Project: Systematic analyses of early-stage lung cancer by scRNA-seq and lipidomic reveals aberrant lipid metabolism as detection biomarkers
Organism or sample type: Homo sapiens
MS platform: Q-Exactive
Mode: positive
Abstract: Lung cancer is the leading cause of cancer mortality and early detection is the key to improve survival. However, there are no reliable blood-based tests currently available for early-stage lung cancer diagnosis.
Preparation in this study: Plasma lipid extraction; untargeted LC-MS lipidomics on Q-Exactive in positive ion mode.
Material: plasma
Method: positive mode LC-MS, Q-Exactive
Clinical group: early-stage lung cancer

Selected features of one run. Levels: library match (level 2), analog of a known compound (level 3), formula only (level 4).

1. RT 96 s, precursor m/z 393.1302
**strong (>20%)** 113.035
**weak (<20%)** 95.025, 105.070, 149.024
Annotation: Likely formula C18H20N2O8 ([M+H]+, ion C18H21N2O8+).
Structure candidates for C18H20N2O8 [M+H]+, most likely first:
  0.14 CC(c1ccccc1)n1cncc1C(=O)OC1OC(C(=O)O)C(O)C(O)C1O (in silico)
  0.86 something else
Assigned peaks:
  95.025 C4H3N2O+
  105.070 C8H9+
  113.035 C4H5N2O2+
  149.024 C8H5O3+

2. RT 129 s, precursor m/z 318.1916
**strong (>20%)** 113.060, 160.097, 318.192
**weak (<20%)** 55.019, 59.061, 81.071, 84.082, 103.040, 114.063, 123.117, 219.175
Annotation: The ion is C15H28NO6+.
Assigned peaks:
  55.019 C3H3O+
  81.071 C6H9+
  103.040 C4H7O3+
  113.060 C6H9O2+
  123.117 C9H15+
  160.097 C7H14NO3+
  318.192 precursor

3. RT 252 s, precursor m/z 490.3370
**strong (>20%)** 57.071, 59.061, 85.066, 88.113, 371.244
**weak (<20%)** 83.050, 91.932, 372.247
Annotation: The ion is C25H48NO8+.
Assigned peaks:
  57.071 C4H9+
  83.050 C5H7O+
  85.066 C5H9O+
  371.244 C20H35O6+

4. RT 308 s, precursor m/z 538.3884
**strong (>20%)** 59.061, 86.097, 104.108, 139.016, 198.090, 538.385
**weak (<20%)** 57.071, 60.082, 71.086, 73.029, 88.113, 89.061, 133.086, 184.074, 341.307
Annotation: Level 3: related to LPC 18:0, with +CH2 (+14.0157 Da). Likely C27H56NO7P, observed as [M+H]+. The formula is firmer than the structure.
Assigned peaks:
  86.097 C5H12N+
  104.108 C5H14NO+
  139.016 C3H8O4P+
  184.074 C5H15NO4P+
  198.090 C6H17NO4P+
  341.307 C21H41O3+
  538.385 precursor

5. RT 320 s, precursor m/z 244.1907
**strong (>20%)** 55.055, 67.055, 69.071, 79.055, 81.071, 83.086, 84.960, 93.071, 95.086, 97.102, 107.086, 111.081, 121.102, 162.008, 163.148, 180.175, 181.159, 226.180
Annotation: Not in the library, but it fragments like Brassylic acid (O=C(O)CCCCCCCCCCCC(=O)O) offset by -0.9840 = +HN -O. That gives C13H25NO3 ([M+H]+). Suggests O replaced by NH (such as acid to amide). The formula is firmer than the structure.
Assigned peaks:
  55.055 C4H7+
  67.055 C5H7+
  69.071 C5H9+
  79.055 C6H7+
  81.071 C6H9+
  83.086 C6H11+
  93.071 C7H9+
  95.086 C7H11+
  97.102 C7H13+
  107.086 C8H11+
  111.081 C7H11O+
  121.102 C9H13+
  163.148 C12H19+
  180.175 C12H22N+
  181.159 C12H21O+
  226.180 C13H24NO2+

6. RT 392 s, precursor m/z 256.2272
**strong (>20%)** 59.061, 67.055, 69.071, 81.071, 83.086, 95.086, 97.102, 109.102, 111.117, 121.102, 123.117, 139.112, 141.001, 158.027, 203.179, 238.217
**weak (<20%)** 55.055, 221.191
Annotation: The ion is C15H30NO2+.
Assigned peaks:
  55.055 C4H7+
  67.055 C5H7+
  69.071 C5H9+
  81.071 C6H9+
  83.086 C6H11+
  95.086 C7H11+
  97.102 C7H13+
  109.102 C8H13+
  111.117 C8H15+
  121.102 C9H13+
  123.117 C9H15+
  139.112 C9H15O+
  203.179 C15H23+
  221.191 C15H25O+
  238.217 C15H28NO+

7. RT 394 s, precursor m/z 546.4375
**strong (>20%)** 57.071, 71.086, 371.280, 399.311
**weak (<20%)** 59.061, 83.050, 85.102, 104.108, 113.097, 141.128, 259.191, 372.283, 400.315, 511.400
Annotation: Likely formula C30H56O7 ([M+NH4]+, ion C30H60NO7+). Likely class: Fatty Acyls.
Structure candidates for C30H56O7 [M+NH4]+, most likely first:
  0.15 CCCCCCCCC(=O)OCC(CO)(COC(=O)CCCCCC)COC(=O)CCCCCCCC (in silico)
  0.85 something else
Assigned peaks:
  57.071 C4H9+
  71.086 C5H11+
  83.050 C5H7O+
  85.102 C6H13+
  113.097 C7H13O+
  141.128 C9H17O+
  259.191 C14H27O4+
  371.280 C21H39O5+
  399.311 C23H43O5+
  511.400 C30H55O6+

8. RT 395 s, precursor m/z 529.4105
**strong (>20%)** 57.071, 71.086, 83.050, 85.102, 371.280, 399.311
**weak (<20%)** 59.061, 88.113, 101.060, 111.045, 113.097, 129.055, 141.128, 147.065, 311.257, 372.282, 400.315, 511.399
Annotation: Likely formula C30H56O7 ([M+H]+, ion C30H57O7+).
Assigned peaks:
  57.071 C4H9+
  71.086 C5H11+
  83.050 C5H7O+
  85.102 C6H13+
  101.060 C5H9O2+
  111.045 C6H7O2+
  113.097 C7H13O+
  129.055 C6H9O3+
  141.128 C9H17O+
  147.065 C6H11O4+
  371.280 C21H39O5+
  399.311 C23H43O5+
  511.399 C30H55O6+

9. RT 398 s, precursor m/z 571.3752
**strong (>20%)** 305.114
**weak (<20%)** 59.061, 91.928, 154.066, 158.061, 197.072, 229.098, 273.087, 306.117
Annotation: C33H51N2O6+ fits the precursor and fragments; [M+H]+ of C33H50N2O6. Structure not assigned.
Assigned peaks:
  59.061 C2H7N2+
  154.066 C11H8N+
  158.061 C10H8NO+
  197.072 C12H9N2O+
  229.098 C13H13N2O2+
  273.087 C14H13N2O4+
  305.114 C15H17N2O5+

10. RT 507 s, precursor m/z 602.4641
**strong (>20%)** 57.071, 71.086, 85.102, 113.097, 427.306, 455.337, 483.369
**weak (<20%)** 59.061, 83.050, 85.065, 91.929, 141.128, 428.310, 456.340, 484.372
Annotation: Likely formula C33H60O8 ([M+NH4]+, ion C33H64NO8+).
Structure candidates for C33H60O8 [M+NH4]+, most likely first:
  0.10 CCCCCCCCC(=O)OCC(COC(=O)CCCC)(COC(=O)CCCCCC)COC(=O)CCCCCC (in silico)
  0.03 CCCCCCCCC(=O)OCC(COC(=O)CCCC)(COC(=O)CCCC)COC(=O)CCCCCCCC
  0.03 CCCCCCC(=O)OCC(COC(=O)CCCCCC)(COC(=O)CCCCCC)COC(=O)CCCCCC
  0.84 something else
Assigned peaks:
  57.071 C4H9+
  71.086 C5H11+
  83.050 C5H7O+
  85.065 C5H9O+
  85.102 C6H13+
  113.097 C7H13O+
  141.128 C9H17O+
  427.306 C24H43O6+
  455.337 C26H47O6+
  483.369 C28H51O6+

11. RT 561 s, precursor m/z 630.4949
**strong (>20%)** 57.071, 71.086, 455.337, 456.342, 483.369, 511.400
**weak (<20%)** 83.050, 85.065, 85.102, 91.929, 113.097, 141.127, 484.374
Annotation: Likely formula C35H64O8 ([M+NH4]+, ion C35H68NO8+).
Structure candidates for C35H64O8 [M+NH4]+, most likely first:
  0.17 CCCCCCCCC(=O)OCC(COC(=O)CCCC)(COC(=O)CCCCCC)COC(=O)CCCCCCCC (in silico)
  0.83 something else
Assigned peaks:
  57.071 C4H9+
  71.086 C5H11+
  83.050 C5H7O+
  85.065 C5H9O+
  85.102 C6H13+
  113.097 C7H13O+
  141.127 C9H17O+
  455.337 C26H47O6+
  483.369 C28H51O6+
  511.400 C30H55O6+

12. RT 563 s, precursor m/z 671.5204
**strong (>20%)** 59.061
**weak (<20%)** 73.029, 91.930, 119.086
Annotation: The ion is C37H71N2O8+. Another ion of the same compound would help confirm this.
Assigned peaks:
  59.061 C2H7N2+
  73.029 C3H5O2+
  119.086 C9H11+

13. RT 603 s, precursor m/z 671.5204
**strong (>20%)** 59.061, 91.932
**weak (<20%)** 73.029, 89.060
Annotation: The ion is C37H71N2O8+. Another ion of the same compound would help confirm this.
Assigned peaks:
  59.061 C2H7N2+
  73.029 C3H5O2+

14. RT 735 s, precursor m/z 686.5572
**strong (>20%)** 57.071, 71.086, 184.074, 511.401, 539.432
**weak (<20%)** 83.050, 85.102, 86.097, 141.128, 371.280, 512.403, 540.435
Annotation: Likely formula C39H72O8 ([M+NH4]+, ion C39H76NO8+).
Structure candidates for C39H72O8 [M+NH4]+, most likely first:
  0.13 CCCCCCCCC(=O)OCC(COC(=O)CCCCCC)(COC(=O)CCCCCCCC)COC(=O)CCCCCCCC (in silico)
  0.87 something else
Assigned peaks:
  57.071 C4H9+
  71.086 C5H11+
  83.050 C5H7O+
  85.102 C6H13+
  141.128 C9H17O+
  184.074 C9H12O4+•
  371.280 C21H39O5+
  511.401 C30H55O6+
  539.432 C32H59O6+

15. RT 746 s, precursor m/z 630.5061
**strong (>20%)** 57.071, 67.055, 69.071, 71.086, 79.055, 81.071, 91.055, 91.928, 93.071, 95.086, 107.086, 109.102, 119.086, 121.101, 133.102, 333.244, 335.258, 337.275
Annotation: The ion is C39H68NO5+.
Assigned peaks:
  57.071 C4H9+
  67.055 C5H7+
  69.071 C5H9+
  71.086 C5H11+
  79.055 C6H7+
  81.071 C6H9+
  91.055 C7H7+
  93.071 C7H9+
  95.086 C7H11+
  107.086 C8H11+
  109.102 C8H13+
  119.086 C9H11+
  121.101 C9H13+
  133.102 C10H13+
  333.244 C21H33O3+
  335.258 C21H35O3+
  337.275 C21H37O3+

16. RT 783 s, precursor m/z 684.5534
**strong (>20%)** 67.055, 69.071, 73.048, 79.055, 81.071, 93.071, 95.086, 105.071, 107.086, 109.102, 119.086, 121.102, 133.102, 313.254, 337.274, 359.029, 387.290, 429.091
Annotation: Likely formula C43H70O5 ([M+NH4]+, ion C43H74NO5+).
Assigned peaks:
  67.055 C5H7+
  69.071 C5H9+
  79.055 C6H7+
  81.071 C6H9+
  93.071 C7H9+
  95.086 C7H11+
  105.071 C8H9+
  107.086 C8H11+
  109.102 C8H13+
  119.086 C9H11+
  121.102 C9H13+
  133.102 C10H13+
  313.254 C22H33O+
  337.274 C21H37O3+
  387.290 C25H39O3+

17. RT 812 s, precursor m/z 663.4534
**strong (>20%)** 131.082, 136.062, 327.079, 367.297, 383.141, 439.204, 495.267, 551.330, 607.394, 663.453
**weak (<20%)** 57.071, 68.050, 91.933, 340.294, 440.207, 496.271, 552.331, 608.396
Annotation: The ion is C42H64O4P+.
Assigned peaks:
  57.071 C4H9+
  327.079 C18H16O4P+
  367.297 C19H44O4P+
  383.141 C22H24O4P+
  439.204 C26H32O4P+
  495.267 C30H40O4P+
  551.330 C34H48O4P+
  607.394 C38H56O4P+
  663.453 precursor

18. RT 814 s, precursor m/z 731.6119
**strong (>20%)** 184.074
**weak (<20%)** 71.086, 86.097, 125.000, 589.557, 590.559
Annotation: C41H84N2O6P, seen as [M]+: SM 36:1;O2. Sum composition; the individual chains are not resolved.
Assigned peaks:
  86.097 C5H12N+
  125.000 C2H6O4P+
  184.074 C5H15NO4P+

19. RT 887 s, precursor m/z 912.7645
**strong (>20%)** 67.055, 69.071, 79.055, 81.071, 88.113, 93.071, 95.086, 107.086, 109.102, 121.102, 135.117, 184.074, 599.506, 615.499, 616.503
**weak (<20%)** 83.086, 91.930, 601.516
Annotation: The ion is C57H102NO7+.
Assigned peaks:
  67.055 C5H7+
  69.071 C5H9+
  79.055 C6H7+
  81.071 C6H9+
  83.086 C6H11+
  93.071 C7H9+
  95.086 C7H11+
  107.086 C8H11+
  109.102 C8H13+
  121.102 C9H13+
  135.117 C10H15+
  184.074 C9H12O4+•
  599.506 C39H67O4+
  615.499 C39H67O5+

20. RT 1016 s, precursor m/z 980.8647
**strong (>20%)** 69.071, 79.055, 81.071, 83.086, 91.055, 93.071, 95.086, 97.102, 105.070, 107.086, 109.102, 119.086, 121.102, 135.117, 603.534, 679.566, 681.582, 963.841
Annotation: [M+NH4]+ of TG 60:6, C63H110O6 (rule-based lipid annotation).
Assigned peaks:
  69.071 C5H9+
  79.055 C6H7+
  81.071 C6H9+
  83.086 C6H11+
  91.055 C7H7+
  93.071 C7H9+
  95.086 C7H11+
  97.102 C7H13+
  105.070 C8H9+
  107.086 C8H11+
  109.102 C8H13+
  119.086 C9H11+
  121.102 C9H13+
  135.117 C10H15+
  603.534 C39H71O4+
  679.566 C45H75O4+
  681.582 C45H77O4+
  963.841 C63H111O6+
